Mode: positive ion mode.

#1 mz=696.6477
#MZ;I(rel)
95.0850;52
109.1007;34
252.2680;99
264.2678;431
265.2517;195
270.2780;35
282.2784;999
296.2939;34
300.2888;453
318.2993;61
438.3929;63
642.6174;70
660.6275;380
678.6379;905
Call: Ion C43H86NO5+, likely [M+H]+ of C43H85NO5; structure open. tR 24.3 min.
Peak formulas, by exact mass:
  678.6379 C43H84NO4+ (H2O lost)
  660.6275 C43H82NO3+ (2 H2O lost)
  642.6174 C43H80NO2+ (3 H2O lost)
  438.3929 C27H52NO3+
  318.2993 C18H40NO3+
  300.2888 C18H38NO2+
  282.2784 C18H36NO+
  265.2517 C18H33O+
  264.2678 C18H34N+
  252.2680 C17H34N+
  95.0850 C7H11+

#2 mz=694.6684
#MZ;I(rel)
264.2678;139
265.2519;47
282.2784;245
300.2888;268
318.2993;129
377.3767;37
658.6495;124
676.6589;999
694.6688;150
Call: Ion C44H88NO4+, likely [M+H]+ of C44H87NO4; structure open. tR 25.1 min.
Peak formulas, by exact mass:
  694.6688 precursor
  676.6589 C44H86NO3+ (H2O lost)
  658.6495 C44H84NO2+ (2 H2O lost)
  318.2993 C18H40NO3+
  300.2888 C18H38NO2+
  282.2784 C18H36NO+
  265.2519 C18H33O+
  264.2678 C18H34N+

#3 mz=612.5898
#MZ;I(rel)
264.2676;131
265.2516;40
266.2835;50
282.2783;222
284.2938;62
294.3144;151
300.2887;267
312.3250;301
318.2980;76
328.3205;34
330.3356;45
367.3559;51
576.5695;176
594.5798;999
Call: Ion C38H78NO4+, likely [M+H]+ of C38H77NO4; structure open. tR 23.4 min.
Peak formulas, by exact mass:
  594.5798 C38H76NO3+ (H2O lost)
  576.5695 C38H74NO2+ (2 H2O lost)
  367.3559 C24H47O2+
  330.3356 C20H44NO2+
  318.2980 C18H40NO3+
  312.3250 C20H42NO+
  300.2887 C18H38NO2+
  294.3144 C20H40N+
  284.2938 C18H38NO+
  282.2783 C18H36NO+
  266.2835 C18H36N+
  265.2516 C18H33O+
  264.2676 C18H34N+

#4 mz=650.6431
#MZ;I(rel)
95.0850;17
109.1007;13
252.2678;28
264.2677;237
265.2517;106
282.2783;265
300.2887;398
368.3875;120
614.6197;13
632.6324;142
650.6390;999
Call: Fragments are those of a ceramide. Mass fits Cer 18:1;O2/24:0, C42H83NO3, as [M+H]+. tR 25.1 min.
Peak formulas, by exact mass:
  650.6390 precursor
  632.6324 C42H82NO2+ (H2O lost)
  368.3875 C24H50NO+
  300.2887 C18H38NO2+
  282.2783 C18H36NO+
  265.2517 C18H33O+
  264.2677 C18H34N+
  252.2678 C17H34N+
  95.0850 C7H11+

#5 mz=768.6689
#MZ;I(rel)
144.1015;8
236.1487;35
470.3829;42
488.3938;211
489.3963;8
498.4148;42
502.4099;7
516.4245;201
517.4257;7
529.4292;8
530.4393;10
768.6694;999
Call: DGTS 36:0, C46H89NO7, [M+H]+; DGTS or DGTA betaine lipid by its class-specific fragments. Sum composition; the individual chains are not resolved. tR 23.5 min.
Peak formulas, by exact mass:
  768.6694 precursor
  530.4393 C30H60NO6+
  516.4245 C29H58NO6+
  498.4148 C29H56NO5+
  488.3938 C27H54NO6+
  470.3829 C27H52NO5+
  236.1487 C10H22NO5+

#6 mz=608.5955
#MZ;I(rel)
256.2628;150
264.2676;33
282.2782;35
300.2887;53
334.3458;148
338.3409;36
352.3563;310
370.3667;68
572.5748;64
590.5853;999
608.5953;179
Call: The ion is C39H78NO3+. tR 23.8 min.
Peak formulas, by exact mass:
  608.5953 precursor
  590.5853 C39H76NO2+ (H2O lost)
  572.5748 C39H74NO+ (2 H2O lost)
  370.3667 C23H48NO2+
  352.3563 C23H46NO+
  334.3458 C23H44N+
  300.2887 C18H38NO2+
  256.2628 C16H34NO+

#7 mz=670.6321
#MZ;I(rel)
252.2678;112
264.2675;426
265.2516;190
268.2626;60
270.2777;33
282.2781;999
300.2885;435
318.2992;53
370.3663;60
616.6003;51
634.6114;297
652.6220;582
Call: Ion C41H84NO5+, likely [M+H]+ of C41H83NO5; structure open. tR 24.6 min.
Peak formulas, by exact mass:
  652.6220 C41H82NO4+ (H2O lost)
  634.6114 C41H80NO3+ (2 H2O lost)
  616.6003 C41H78NO2+ (3 H2O lost)
  370.3663 C23H48NO2+
  318.2992 C18H40NO3+
  300.2885 C18H38NO2+
  282.2781 C18H36NO+
  268.2626 C17H34NO+
  265.2516 C18H33O+
  264.2675 C18H34N+
  252.2678 C17H34N+

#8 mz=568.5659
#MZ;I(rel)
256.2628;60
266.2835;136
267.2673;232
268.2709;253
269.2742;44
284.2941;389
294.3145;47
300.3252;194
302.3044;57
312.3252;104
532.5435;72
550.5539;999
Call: Level 3: C36H73NO3 | [M+H]+ | Cer 36:0;O2 or isomer. Sum composition; the individual chains are not resolved. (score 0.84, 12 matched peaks). tR 23.2 min.
Peak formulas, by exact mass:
  550.5539 C36H72NO2+ (H2O lost)
  532.5435 C36H70NO+ (2 H2O lost)
  312.3252 C20H42NO+
  302.3044 C18H40NO2+
  294.3145 C20H40N+
  284.2941 C18H38NO+
  266.2835 C18H36N+
  256.2628 C16H34NO+

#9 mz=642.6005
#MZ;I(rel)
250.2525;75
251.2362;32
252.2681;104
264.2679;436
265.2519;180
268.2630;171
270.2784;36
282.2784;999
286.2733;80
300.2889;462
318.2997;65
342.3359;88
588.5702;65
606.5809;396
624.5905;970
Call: Lipid Cer 39:0;O4 (C39H79NO5, [M+H]+); chains and positions are not fixed. tR 23.3 min.
Peak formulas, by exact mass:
  624.5905 C39H78NO4+ (H2O lost)
  606.5809 C39H76NO3+ (2 H2O lost)
  588.5702 C39H74NO2+ (3 H2O lost)
  342.3359 C21H44NO2+
  318.2997 C18H40NO3+
  300.2889 C18H38NO2+
  286.2733 C17H36NO2+
  282.2784 C18H36NO+
  268.2630 C17H34NO+
  265.2519 C18H33O+
  264.2679 C18H34N+
  252.2681 C17H34N+
  250.2525 C17H32N+

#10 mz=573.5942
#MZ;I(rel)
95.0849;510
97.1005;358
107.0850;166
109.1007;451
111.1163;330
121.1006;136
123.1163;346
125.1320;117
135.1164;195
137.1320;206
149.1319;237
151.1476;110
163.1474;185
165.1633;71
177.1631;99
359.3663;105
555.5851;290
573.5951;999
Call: Best ion formula, uncertain: C40H77O+. tR 25.2 min.
Peak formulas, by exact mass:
  573.5951 precursor
  555.5851 C40H75+ (H2O lost)
  359.3663 C26H47+
  177.1631 C13H21+
  165.1633 C12H21+
  163.1474 C12H19+
  151.1476 C11H19+
  149.1319 C11H17+
  137.1320 C10H17+
  135.1164 C10H15+
  125.1320 C9H17+
  123.1163 C9H15+
  121.1006 C9H13+
  111.1163 C8H15+
  109.1007 C8H13+
  107.0850 C8H11+
  97.1005 C7H13+
  95.0849 C7H11+

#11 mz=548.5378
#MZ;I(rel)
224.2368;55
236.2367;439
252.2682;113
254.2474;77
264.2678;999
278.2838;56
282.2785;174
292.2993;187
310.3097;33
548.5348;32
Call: Lipid: Cer 36:1;O2 (C36H71NO3, [M+H-H2O]+). tR 22.8 min.
Peak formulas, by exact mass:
  548.5348 precursor
  292.2993 C20H38N+
  282.2785 C18H36NO+
  278.2838 C19H36N+
  264.2678 C18H34N+
  254.2474 C16H32NO+
  252.2682 C17H34N+
  236.2367 C16H30N+
  224.2368 C15H30N+

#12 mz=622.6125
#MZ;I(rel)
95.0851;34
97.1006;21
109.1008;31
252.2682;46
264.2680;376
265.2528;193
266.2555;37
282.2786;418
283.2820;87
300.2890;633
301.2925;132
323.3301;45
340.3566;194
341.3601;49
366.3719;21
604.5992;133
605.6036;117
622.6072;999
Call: [M+H]+ of Cer 18:1;O2/22:0, C40H79NO3 (rule-based lipid annotation). Double-bond positions are not determined. tR 24.3 min.
Peak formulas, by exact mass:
  622.6072 precursor
  604.5992 C40H78NO2+ (H2O lost)
  340.3566 C22H46NO+
  323.3301 C22H43O+
  300.2890 C18H38NO2+
  282.2786 C18H36NO+
  265.2528 C18H33O+
  264.2680 C18H34N+
  252.2682 C17H34N+
  109.1008 C8H13+
  95.0851 C7H11+

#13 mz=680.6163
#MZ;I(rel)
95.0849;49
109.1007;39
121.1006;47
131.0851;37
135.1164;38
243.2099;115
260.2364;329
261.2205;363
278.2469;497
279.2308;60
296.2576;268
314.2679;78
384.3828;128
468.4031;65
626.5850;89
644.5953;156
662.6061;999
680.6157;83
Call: Ion C42H82NO5+, likely [M+H]+ of C42H81NO5; structure open. tR 22.2 min.
Peak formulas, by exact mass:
  680.6157 precursor
  662.6061 C42H80NO4+ (H2O lost)
  644.5953 C42H78NO3+ (2 H2O lost)
  626.5850 C42H76NO2+ (3 H2O lost)
  468.4031 C28H54NO4+
  384.3828 C24H50NO2+
  314.2679 C18H36NO3+
  296.2576 C18H34NO2+
  279.2308 C18H31O2+
  278.2469 C18H32NO+
  261.2205 C18H29O+
  260.2364 C18H30N+
  243.2099 C18H27+
  121.1006 C9H13+
  95.0849 C7H11+

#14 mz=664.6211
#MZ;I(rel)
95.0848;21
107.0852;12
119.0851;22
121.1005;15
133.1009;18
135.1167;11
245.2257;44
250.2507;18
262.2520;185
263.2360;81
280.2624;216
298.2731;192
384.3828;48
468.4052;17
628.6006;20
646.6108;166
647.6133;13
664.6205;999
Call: The ion is C42H82NO4+. tR 24.5 min.
Peak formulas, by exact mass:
  664.6205 precursor
  646.6108 C42H80NO3+ (H2O lost)
  628.6006 C42H78NO2+ (2 H2O lost)
  468.4052 C28H54NO4+ (C14H28 lost)
  384.3828 C24H50NO2+
  298.2731 C18H36NO2+
  280.2624 C18H34NO+
  263.2360 C18H31O+
  262.2520 C18H32N+
  245.2257 C18H29+
  135.1167 C10H15+
  133.1009 C10H13+
  121.1005 C9H13+
  119.0851 C9H11+
  107.0852 C8H11+
  95.0848 C7H11+

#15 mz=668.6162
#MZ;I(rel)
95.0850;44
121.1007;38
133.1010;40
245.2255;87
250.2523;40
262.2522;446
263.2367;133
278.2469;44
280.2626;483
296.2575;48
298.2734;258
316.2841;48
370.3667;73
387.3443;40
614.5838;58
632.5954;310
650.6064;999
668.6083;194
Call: Ion C41H82NO5+, likely [M+H]+ of C41H81NO5; structure open. tR 23.1 min.
Peak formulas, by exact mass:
  650.6064 C41H80NO4+ (H2O lost)
  632.5954 C41H78NO3+ (2 H2O lost)
  614.5838 C41H76NO2+ (3 H2O lost)
  387.3443 C23H47O4+
  370.3667 C23H48NO2+
  316.2841 C18H38NO3+
  298.2734 C18H36NO2+
  296.2575 C18H34NO2+
  280.2626 C18H34NO+
  278.2469 C18H32NO+
  263.2367 C18H31O+
  262.2522 C18H32N+
  245.2255 C18H29+
  133.1010 C10H13+
  95.0850 C7H11+

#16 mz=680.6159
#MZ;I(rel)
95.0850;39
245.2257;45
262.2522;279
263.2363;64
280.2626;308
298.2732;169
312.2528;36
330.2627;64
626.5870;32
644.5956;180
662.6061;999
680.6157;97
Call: Ion C42H82NO5+, likely [M+H]+ of C42H81NO5; structure open. tR 23.4 min.
Peak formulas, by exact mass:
  680.6157 precursor
  662.6061 C42H80NO4+ (H2O lost)
  644.5956 C42H78NO3+ (2 H2O lost)
  330.2627 C18H36NO4+
  298.2732 C18H36NO2+
  280.2626 C18H34NO+
  263.2363 C18H31O+
  262.2522 C18H32N+
  245.2257 C18H29+

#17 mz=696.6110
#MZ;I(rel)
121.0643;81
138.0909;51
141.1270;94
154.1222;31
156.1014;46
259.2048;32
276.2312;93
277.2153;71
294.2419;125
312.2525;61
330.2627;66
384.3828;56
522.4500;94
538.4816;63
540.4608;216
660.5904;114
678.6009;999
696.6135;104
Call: Ion C42H82NO6+, likely [M+H]+ of C42H81NO6; structure open. tR 22.4 min.
Peak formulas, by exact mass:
  696.6135 precursor
  678.6009 C42H80NO5+ (H2O lost)
  660.5904 C42H78NO4+ (2 H2O lost)
  540.4608 C32H62NO5+ (C10H20O lost)
  538.4816 C33H64NO4+ (C9H18O2 lost)
  522.4500 C32H60NO4+ (C10H22O2 lost)
  384.3828 C24H50NO2+
  330.2627 C18H36NO4+
  312.2525 C18H34NO3+
  294.2419 C18H32NO2+
  277.2153 C18H29O2+
  276.2312 C18H30NO+
  156.1014 C8H14NO2+
  141.1270 C9H17O+
  138.0909 C8H12NO+
  121.0643 C8H9O+

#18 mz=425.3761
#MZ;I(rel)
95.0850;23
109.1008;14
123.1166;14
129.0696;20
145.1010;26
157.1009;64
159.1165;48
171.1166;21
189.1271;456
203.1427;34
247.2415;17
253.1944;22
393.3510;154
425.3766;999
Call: The ion is C30H49O+. Class: Steroids and steroid derivatives. tR 23.8 min.
Peak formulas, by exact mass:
  425.3766 precursor
  393.3510 C29H45+ (CH4O lost)
  253.1944 C19H25+ (C11H24O lost)
  203.1427 C14H19O+
  189.1271 C13H17O+
  171.1166 C13H15+
  159.1165 C12H15+
  157.1009 C12H13+
  145.1010 C11H13+
  129.0696 C10H9+
  95.0850 C7H11+

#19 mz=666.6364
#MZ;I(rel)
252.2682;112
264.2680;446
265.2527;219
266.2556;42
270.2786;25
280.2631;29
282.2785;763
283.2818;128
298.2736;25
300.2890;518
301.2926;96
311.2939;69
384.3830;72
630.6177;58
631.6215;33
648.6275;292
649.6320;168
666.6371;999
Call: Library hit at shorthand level: Cer 42:1;O3 | C42H83NO4 | [M+H]+. tR 25.0 min.
Peak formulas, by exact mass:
  666.6371 precursor
  648.6275 C42H82NO3+ (H2O lost)
  630.6177 C42H80NO2+ (2 H2O lost)
  384.3830 C24H50NO2+
  300.2890 C18H38NO2+
  298.2736 C18H36NO2+
  282.2785 C18H36NO+
  280.2631 C18H34NO+
  270.2786 C17H36NO+
  265.2527 C18H33O+
  264.2680 C18H34N+
  252.2682 C17H34N+

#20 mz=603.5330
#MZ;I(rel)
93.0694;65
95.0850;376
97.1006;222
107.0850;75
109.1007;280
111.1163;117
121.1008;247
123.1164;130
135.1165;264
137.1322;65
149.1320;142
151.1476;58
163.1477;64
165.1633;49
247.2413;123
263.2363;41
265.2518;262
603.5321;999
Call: Ion C39H71O4+, likely [M+H-H2O]+ of C39H72O5; structure open. Class: Glycerolipids. tR 23.7 min.
Peak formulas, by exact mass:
  603.5321 precursor
  265.2518 C18H33O+
  263.2363 C18H31O+
  247.2413 C18H31+
  165.1633 C12H21+
  163.1477 C12H19+
  151.1476 C11H19+
  149.1320 C11H17+
  137.1322 C10H17+
  135.1165 C10H15+
  123.1164 C9H15+
  121.1008 C9H13+
  111.1163 C8H15+
  109.1007 C8H13+
  107.0850 C8H11+
  97.1006 C7H13+
  95.0850 C7H11+
  93.0694 C7H9+

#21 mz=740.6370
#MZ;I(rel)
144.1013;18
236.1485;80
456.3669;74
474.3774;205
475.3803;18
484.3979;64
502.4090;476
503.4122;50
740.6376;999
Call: [M+H]+ of DGTS 34:0, C44H85NO7 (rule-based lipid annotation). tR 22.9 min.
Peak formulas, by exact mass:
  740.6376 precursor
  502.4090 C28H56NO6+
  484.3979 C28H54NO5+
  474.3774 C26H52NO6+
  456.3669 C26H50NO5+
  236.1485 C10H22NO5+

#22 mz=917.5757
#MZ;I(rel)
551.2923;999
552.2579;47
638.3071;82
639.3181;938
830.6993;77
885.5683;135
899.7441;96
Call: Not annotated. tR 24.2 min.

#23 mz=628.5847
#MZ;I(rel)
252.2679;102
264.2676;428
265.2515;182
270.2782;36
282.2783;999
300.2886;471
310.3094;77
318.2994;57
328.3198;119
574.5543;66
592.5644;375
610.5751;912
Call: Ion C38H78NO5+, likely [M+H]+ of C38H77NO5; structure open. tR 22.8 min.
Peak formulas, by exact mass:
  610.5751 C38H76NO4+ (H2O lost)
  592.5644 C38H74NO3+ (2 H2O lost)
  574.5543 C38H72NO2+ (3 H2O lost)
  328.3198 C20H42NO2+
  318.2994 C18H40NO3+
  310.3094 C20H40NO+
  300.2886 C18H38NO2+
  282.2783 C18H36NO+
  265.2515 C18H33O+
  264.2676 C18H34N+
  252.2679 C17H34N+

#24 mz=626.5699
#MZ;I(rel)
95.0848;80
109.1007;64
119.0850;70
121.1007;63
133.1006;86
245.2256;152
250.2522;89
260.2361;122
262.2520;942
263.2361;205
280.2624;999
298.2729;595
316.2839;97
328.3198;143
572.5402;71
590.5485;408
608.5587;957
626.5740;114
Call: Ion C38H76NO5+, likely [M+H]+ of C38H75NO5; structure open. Class: Sphingolipids. tR 22.2 min.
Peak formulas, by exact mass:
  626.5740 precursor
  608.5587 C38H74NO4+ (H2O lost)
  590.5485 C38H72NO3+ (2 H2O lost)
  572.5402 C38H70NO2+ (3 H2O lost)
  328.3198 C20H42NO2+
  316.2839 C18H38NO3+
  298.2729 C18H36NO2+
  280.2624 C18H34NO+
  263.2361 C18H31O+
  262.2520 C18H32N+
  260.2361 C18H30N+
  250.2522 C17H32N+
  245.2256 C18H29+
  133.1006 C10H13+
  121.1007 C9H13+
  119.0850 C9H11+
  109.1007 C8H13+
  95.0848 C7H11+

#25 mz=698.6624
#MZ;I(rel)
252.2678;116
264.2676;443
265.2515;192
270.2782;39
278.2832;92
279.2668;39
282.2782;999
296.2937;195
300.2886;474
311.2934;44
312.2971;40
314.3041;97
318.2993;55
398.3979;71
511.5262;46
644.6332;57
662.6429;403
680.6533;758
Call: Ion C43H88NO5+, likely [M+H]+ of C43H87NO5; structure open. tR 25.2 min.
Peak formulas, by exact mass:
  680.6533 C43H86NO4+ (H2O lost)
  662.6429 C43H84NO3+ (2 H2O lost)
  644.6332 C43H82NO2+ (3 H2O lost)
  398.3979 C25H52NO2+
  318.2993 C18H40NO3+
  314.3041 C19H40NO2+
  311.2934 C20H39O2+
  300.2886 C18H38NO2+
  296.2937 C19H38NO+
  282.2782 C18H36NO+
  278.2832 C19H36N+
  265.2515 C18H33O+
  264.2676 C18H34N+
  252.2678 C17H34N+

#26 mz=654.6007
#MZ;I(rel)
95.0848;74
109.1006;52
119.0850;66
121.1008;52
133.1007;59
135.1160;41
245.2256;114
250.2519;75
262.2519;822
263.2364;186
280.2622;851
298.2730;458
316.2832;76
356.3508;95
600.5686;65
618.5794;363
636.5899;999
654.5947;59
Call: Ion C40H80NO5+, likely [M+H]+ of C40H79NO5; structure open. tR 22.5 min.
Peak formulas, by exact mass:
  654.5947 precursor
  636.5899 C40H78NO4+ (H2O lost)
  618.5794 C40H76NO3+ (2 H2O lost)
  600.5686 C40H74NO2+ (3 H2O lost)
  356.3508 C22H46NO2+
  316.2832 C18H38NO3+
  298.2730 C18H36NO2+
  280.2622 C18H34NO+
  263.2364 C18H31O+
  262.2519 C18H32N+
  250.2519 C17H32N+
  245.2256 C18H29+
  135.1160 C10H15+
  133.1007 C10H13+
  121.1008 C9H13+
  119.0850 C9H11+
  109.1006 C8H13+
  95.0848 C7H11+

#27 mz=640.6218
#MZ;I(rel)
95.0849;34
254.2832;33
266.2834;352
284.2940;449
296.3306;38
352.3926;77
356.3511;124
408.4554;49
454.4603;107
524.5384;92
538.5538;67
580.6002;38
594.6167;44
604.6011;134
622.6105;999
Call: C40H81NO4, seen as [M+H]+: Cer 40:0;O3. Sum composition; the individual chains are not resolved. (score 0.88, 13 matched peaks). tR 23.3 min.
Peak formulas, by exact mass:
  622.6105 C40H80NO3+ (H2O lost)
  604.6011 C40H78NO2+ (2 H2O lost)
  356.3511 C22H46NO2+
  284.2940 C18H38NO+
  266.2834 C18H36N+
  254.2832 C17H36N+
  95.0849 C7H11+

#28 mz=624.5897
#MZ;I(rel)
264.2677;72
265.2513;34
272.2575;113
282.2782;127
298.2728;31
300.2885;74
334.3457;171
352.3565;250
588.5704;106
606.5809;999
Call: The ion is C39H78NO4+. tR 23.3 min.
Peak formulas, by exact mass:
  606.5809 C39H76NO3+ (H2O lost)
  588.5704 C39H74NO2+ (2 H2O lost)
  352.3565 C23H46NO+
  334.3457 C23H44N+
  300.2885 C18H38NO2+
  282.2782 C18H36NO+
  272.2575 C16H34NO2+
  264.2677 C18H34N+

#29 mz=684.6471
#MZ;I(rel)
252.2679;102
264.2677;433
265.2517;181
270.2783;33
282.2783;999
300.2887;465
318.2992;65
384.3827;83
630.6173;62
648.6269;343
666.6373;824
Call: Ion C42H86NO5+, likely [M+H]+ of C42H85NO5; structure open. tR 24.8 min.
Peak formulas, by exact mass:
  666.6373 C42H84NO4+ (H2O lost)
  648.6269 C42H82NO3+ (2 H2O lost)
  630.6173 C42H80NO2+ (3 H2O lost)
  384.3827 C24H50NO2+
  318.2992 C18H40NO3+
  300.2887 C18H38NO2+
  282.2783 C18H36NO+
  265.2517 C18H33O+
  264.2677 C18H34N+
  252.2679 C17H34N+

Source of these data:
Source given for the study: soil microbial community
Acquired on: LTQ Orbitrap Velos Pro
Time: 30 min after wet-up
Treatment: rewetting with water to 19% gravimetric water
Material: arid grassland soil
Method: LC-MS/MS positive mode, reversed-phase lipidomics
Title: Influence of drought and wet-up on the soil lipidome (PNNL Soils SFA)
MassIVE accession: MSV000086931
